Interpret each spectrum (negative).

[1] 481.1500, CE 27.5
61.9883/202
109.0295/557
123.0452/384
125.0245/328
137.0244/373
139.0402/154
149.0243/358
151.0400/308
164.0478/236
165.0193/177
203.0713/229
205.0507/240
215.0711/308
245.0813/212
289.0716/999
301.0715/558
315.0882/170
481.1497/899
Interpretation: The ion is C26H25O9-. Likely class: Flavonoids.
Assigned peaks: 109.0295 = C6H5O2- | 123.0452 = C7H7O2- | 125.0245 = C6H5O3- | 137.0244 = C7H5O3- | 139.0402 = C7H7O3- | 149.0243 = C8H5O3- | 151.0400 = C8H7O3- | 164.0478 = C9H8O3-• | 165.0193 = C8H5O4- | 203.0713 = C12H11O3- | 205.0507 = C11H9O4- | 215.0711 = C13H11O3- | 245.0813 = C14H13O4- | 289.0716 = C15H13O6- loss of C11H12O3 | 301.0715 = C16H13O6- loss of C10H12O3 | 315.0882 = C17H15O6- loss of C9H10O3 | 481.1497 = precursor

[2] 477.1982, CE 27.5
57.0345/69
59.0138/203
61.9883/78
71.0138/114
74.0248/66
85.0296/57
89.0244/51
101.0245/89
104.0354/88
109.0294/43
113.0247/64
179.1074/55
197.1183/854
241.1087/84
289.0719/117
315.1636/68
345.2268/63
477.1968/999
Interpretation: Likely formula C21H34O12 ([M-H]-, ion C21H33O12-).
Assigned peaks: 57.0345 = C3H5O- | 59.0138 = C2H3O2- | 71.0138 = C3H3O2- | 85.0296 = C4H5O2- | 89.0244 = C3H5O3- | 101.0245 = C4H5O3- | 109.0294 = C6H5O2- | 113.0247 = C5H5O3- | 179.1074 = C11H15O2- | 197.1183 = C11H17O3- | 241.1087 = C12H17O5- | 477.1968 = precursor

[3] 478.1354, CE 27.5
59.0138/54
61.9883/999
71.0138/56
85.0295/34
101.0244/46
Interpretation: The ion is best explained as C22H24NO11-.
Assigned peaks: 59.0138 = C2H3O2- | 71.0138 = C3H3O2- | 101.0244 = C4H5O3-

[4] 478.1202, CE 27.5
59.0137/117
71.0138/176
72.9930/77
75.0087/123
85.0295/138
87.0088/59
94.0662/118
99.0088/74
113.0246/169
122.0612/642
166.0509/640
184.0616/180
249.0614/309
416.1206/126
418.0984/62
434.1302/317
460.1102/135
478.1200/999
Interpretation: Ion formula probably C18H24NO14-.
Assigned peaks: 59.0137 = C2H3O2- | 71.0138 = C3H3O2- | 72.9930 = C2HO3- | 75.0087 = C2H3O3- | 85.0295 = C4H5O2- | 87.0088 = C3H3O3- | 94.0662 = C6H8N- | 99.0088 = C4H3O3- | 113.0246 = C5H5O3- | 122.0612 = C7H8NO- | 166.0509 = C8H8NO3- | 184.0616 = C8H10NO4- | 249.0614 = C9H13O8- | 416.1206 = C17H22NO11- loss of CH2O3 | 434.1302 = C17H24NO12- loss of CO2 | 460.1102 = C18H22NO13- loss of H2O | 478.1200 = precursor

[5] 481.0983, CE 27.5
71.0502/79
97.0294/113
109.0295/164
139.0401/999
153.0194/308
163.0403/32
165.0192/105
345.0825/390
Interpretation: Likely formula C21H22O13 ([M-H]-, ion C21H21O13-).
Assigned peaks: 71.0502 = C4H7O- | 97.0294 = C5H5O2- | 109.0295 = C6H5O2- | 139.0401 = C7H7O3- | 153.0194 = C7H5O4- | 165.0192 = C8H5O4- | 345.0825 = C14H17O10- loss of C7H4O3

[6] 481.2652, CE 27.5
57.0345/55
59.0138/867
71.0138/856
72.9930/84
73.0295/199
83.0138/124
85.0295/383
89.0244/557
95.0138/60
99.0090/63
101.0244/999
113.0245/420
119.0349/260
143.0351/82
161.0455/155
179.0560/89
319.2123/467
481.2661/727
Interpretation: The ion is C22H41O11-. Likely class: Fatty Acyls.
Assigned peaks: 57.0345 = C3H5O- | 59.0138 = C2H3O2- | 71.0138 = C3H3O2- | 72.9930 = C2HO3- | 73.0295 = C3H5O2- | 83.0138 = C4H3O2- | 85.0295 = C4H5O2- | 89.0244 = C3H5O3- | 95.0138 = C5H3O2- | 99.0090 = C4H3O3- | 101.0244 = C4H5O3- | 113.0245 = C5H5O3- | 119.0349 = C4H7O4- | 143.0351 = C6H7O4- | 161.0455 = C6H9O5- | 179.0560 = C6H11O6- | 319.2123 = C16H31O6- loss of C6H10O5 | 481.2661 = precursor

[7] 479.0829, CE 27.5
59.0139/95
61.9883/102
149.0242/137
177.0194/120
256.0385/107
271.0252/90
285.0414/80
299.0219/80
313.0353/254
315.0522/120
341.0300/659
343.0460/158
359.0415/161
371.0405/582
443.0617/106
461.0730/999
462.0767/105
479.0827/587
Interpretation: The ion is C21H19O13-.
Assigned peaks: 59.0139 = C2H3O2- | 149.0242 = C8H5O3- | 177.0194 = C9H5O4- | 256.0385 = C14H8O5-• | 285.0414 = C15H9O6- loss of C6H10O7 | 313.0353 = C16H9O7- loss of C5H10O6 | 315.0522 = C16H11O7- loss of C5H8O6 | 341.0300 = C17H9O8- loss of C4H10O5 | 343.0460 = C17H11O8- loss of C4H8O5 | 359.0415 = C17H11O9- loss of C4H8O4 | 371.0405 = C18H11O9- loss of C3H8O4 | 443.0617 = C21H15O11- loss of 2 H2O | 461.0730 = C21H17O12- loss of H2O | 479.0827 = precursor

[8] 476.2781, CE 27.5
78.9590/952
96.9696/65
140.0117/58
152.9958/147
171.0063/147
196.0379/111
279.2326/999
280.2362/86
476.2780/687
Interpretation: LPE 18:2, C23H44NO7P, [M-H]-; lysophosphatidylethanolamine by its class-specific fragments. Double-bond position and branching are not determined.
Assigned peaks: 78.9590 = O3P- | 96.9696 = H2O4P- | 140.0117 = C2H7NO4P- | 152.9958 = C3H6O5P- | 171.0063 = C3H8O6P- | 196.0379 = C5H11NO5P- | 279.2326 = C18H31O2- loss of C5H12NO5P | 476.2780 = precursor

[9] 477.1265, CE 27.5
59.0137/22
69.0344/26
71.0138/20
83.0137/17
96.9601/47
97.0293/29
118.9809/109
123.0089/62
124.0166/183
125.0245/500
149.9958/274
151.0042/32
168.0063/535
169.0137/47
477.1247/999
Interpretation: Likely formula C19H26O14 ([M-H]-, ion C19H25O14-).
Assigned peaks: 59.0137 = C2H3O2- | 69.0344 = C4H5O- | 97.0293 = C5H5O2- | 124.0166 = C6H4O3-• | 125.0245 = C6H5O3- | 168.0063 = C7H4O5-• | 169.0137 = C7H5O5- | 477.1247 = precursor

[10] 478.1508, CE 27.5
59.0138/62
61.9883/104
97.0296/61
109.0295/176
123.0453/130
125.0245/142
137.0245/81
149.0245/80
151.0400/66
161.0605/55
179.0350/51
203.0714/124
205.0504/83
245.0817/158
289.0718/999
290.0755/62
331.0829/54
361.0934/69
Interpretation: Ion formula probably C26H24NO8-.
Assigned peaks: 59.0138 = C2H3O2- | 97.0296 = C5H5O2- | 109.0295 = C6H5O2- | 123.0453 = C7H7O2- | 125.0245 = C6H5O3- | 137.0245 = C7H5O3- | 149.0245 = C8H5O3- | 151.0400 = C8H7O3- | 161.0605 = C10H9O2- | 179.0350 = C9H7O4- | 203.0714 = C12H11O3- | 205.0504 = C11H9O4- | 245.0817 = C14H13O4- | 289.0718 = C15H13O6- loss of C11H11NO2 | 331.0829 = C17H15O7- loss of C9H9NO | 361.0934 = C18H17O8- loss of C8H7N

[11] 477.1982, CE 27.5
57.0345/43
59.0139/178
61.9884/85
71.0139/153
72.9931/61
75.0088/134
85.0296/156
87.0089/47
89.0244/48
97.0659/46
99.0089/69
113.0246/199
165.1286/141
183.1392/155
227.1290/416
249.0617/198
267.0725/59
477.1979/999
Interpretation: The ion is C21H33O12-.
Assigned peaks: 57.0345 = C3H5O- | 59.0139 = C2H3O2- | 71.0139 = C3H3O2- | 72.9931 = C2HO3- | 75.0088 = C2H3O3- | 85.0296 = C4H5O2- | 87.0089 = C3H3O3- | 89.0244 = C3H5O3- | 97.0659 = C6H9O- | 99.0089 = C4H3O3- | 113.0246 = C5H5O3- | 165.1286 = C11H17O- | 183.1392 = C11H19O2- | 227.1290 = C12H19O4- | 249.0617 = C9H13O8- | 267.0725 = C9H15O9- | 477.1979 = precursor

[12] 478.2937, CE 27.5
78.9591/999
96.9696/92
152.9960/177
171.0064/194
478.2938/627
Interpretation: Likely formula C23H46NO7P ([M-H]-, ion C23H45NO7P-). Likely class: Glycerophospholipids.
Chance of each structure for C23H46NO7P [M-H]-: GP-NAE 18:1, CCCCCCCCC=CCCCCCCCC(=O)NCCOP(=O)(O)OCC(O)CO, p=0.49 | CCCCCCCCC=CCCCCCCCC(=O)C(CN)OP(=O)(O)OCC(O)CO, p=0.08 | something else, p=0.43
Assigned peaks: 78.9591 = O3P- | 96.9696 = H2O4P- | 152.9960 = C3H6O5P- | 171.0064 = C3H8O6P- | 478.2938 = precursor

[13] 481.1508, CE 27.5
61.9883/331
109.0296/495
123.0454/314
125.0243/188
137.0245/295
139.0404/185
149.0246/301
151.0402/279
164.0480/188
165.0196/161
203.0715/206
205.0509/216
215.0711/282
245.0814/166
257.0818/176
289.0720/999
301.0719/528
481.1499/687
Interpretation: The ion is C26H25O9-. Likely class: Flavonoids.
Assigned peaks: 109.0296 = C6H5O2- | 123.0454 = C7H7O2- | 125.0243 = C6H5O3- | 137.0245 = C7H5O3- | 139.0404 = C7H7O3- | 149.0246 = C8H5O3- | 151.0402 = C8H7O3- | 164.0480 = C9H8O3-• | 165.0196 = C8H5O4- | 203.0715 = C12H11O3- | 205.0509 = C11H9O4- | 215.0711 = C13H11O3- | 245.0814 = C14H13O4- | 257.0818 = C15H13O4- | 289.0720 = C15H13O6- loss of C11H12O3 | 301.0719 = C16H13O6- loss of C10H12O3 | 481.1499 = precursor

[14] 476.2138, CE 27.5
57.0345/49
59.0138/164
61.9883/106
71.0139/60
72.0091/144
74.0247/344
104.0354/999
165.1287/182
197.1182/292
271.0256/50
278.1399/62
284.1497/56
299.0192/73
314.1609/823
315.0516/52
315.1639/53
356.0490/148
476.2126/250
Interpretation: The ion is C21H34NO11-.
Assigned peaks: 57.0345 = C3H5O- | 59.0138 = C2H3O2- | 71.0139 = C3H3O2- | 72.0091 = C2H2NO2- | 74.0247 = C2H4NO2- | 104.0354 = C3H6NO3- | 165.1287 = C11H17O- | 197.1182 = C11H17O3- | 278.1399 = C15H20NO4- loss of C6H14O7 | 314.1609 = C15H24NO6- loss of C6H10O5 | 476.2126 = precursor

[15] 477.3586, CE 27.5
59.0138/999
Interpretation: The ion is C29H49O5-.
Assigned peaks: 59.0138 = C2H3O2-

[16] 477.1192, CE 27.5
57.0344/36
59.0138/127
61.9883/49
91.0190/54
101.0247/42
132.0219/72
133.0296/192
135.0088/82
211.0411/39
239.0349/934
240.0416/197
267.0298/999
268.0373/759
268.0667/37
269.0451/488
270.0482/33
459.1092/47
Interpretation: Likely formula C26H22O9 ([M-H]-, ion C26H21O9-).
Assigned peaks: 59.0138 = C2H3O2- | 101.0247 = C4H5O3- | 133.0296 = C8H5O2- | 268.0373 = C15H8O5-• | 269.0451 = C15H9O5- | 459.1092 = C26H19O8- loss of H2O

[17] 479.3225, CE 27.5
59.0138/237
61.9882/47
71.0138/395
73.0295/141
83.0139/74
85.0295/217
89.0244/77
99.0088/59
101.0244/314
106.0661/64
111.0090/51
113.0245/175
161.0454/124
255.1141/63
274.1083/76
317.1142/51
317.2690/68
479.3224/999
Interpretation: The ion is C24H47O9-.
Assigned peaks: 59.0138 = C2H3O2- | 71.0138 = C3H3O2- | 73.0295 = C3H5O2- | 83.0139 = C4H3O2- | 85.0295 = C4H5O2- | 89.0244 = C3H5O3- | 99.0088 = C4H3O3- | 101.0244 = C4H5O3- | 111.0090 = C5H3O3- | 113.0245 = C5H5O3- | 161.0454 = C6H9O5- | 479.3224 = precursor

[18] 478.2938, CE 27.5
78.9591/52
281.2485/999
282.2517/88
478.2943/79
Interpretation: lysophosphatidylethanolamine; LPE 18:1; C23H46NO7P; [M-H]-.
Assigned peaks: 78.9591 = O3P- | 281.2485 = C18H33O2- loss of C5H12NO5P | 478.2943 = precursor

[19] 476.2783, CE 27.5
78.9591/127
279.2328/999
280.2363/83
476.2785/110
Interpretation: Level 3: LPE 18:2 | C23H44NO7P | [M-H]-.
Assigned peaks: 78.9591 = O3P- | 279.2328 = C18H31O2- loss of C5H12NO5P | 476.2785 = precursor

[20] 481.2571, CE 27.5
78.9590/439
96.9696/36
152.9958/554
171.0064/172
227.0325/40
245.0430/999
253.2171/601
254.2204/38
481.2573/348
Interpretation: LPG 16:1, C22H43O9P, [M-H]-; lysophosphatidylglycerol by its class-specific fragments. Double-bond position and branching are not determined.
Assigned peaks: 78.9590 = O3P- | 152.9958 = C3H6O5P- | 171.0064 = C3H8O6P- | 227.0325 = C6H12O7P- | 245.0430 = C6H14O8P- | 253.2171 = C16H29O2- | 481.2573 = precursor

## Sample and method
Source given for the study: Tamarindus indica
MS platform: Q Exactive
Dataset: Reference metabolome of Tamarindus indica, several tissues, redundant spectra removed
